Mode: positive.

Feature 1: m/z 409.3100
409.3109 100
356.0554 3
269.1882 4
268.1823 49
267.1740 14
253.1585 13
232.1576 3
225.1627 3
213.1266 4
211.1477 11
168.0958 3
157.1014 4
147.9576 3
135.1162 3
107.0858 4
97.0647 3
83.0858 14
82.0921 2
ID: Best ion formula, uncertain: C28H41O2+. Likely class: Steroids and steroid derivatives. (p = 0.78). Elutes at 14.5 min.
Peaks:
83.0858 C6H11+
97.0647 C6H9O+
107.0858 C8H11+
135.1162 C10H15+
157.1014 C12H13+
211.1477 C16H19+
213.1266 C15H17O+
225.1627 C17H21+
253.1585 C18H21O+
267.1740 C19H23O+
268.1823 C19H24O+•
409.3109 C28H41O2+ precursor

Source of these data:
Acquired on: Q Exactive
Run type: pooled QC
Method: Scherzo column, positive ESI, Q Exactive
Project: Tomato Endophyte Positive Mode
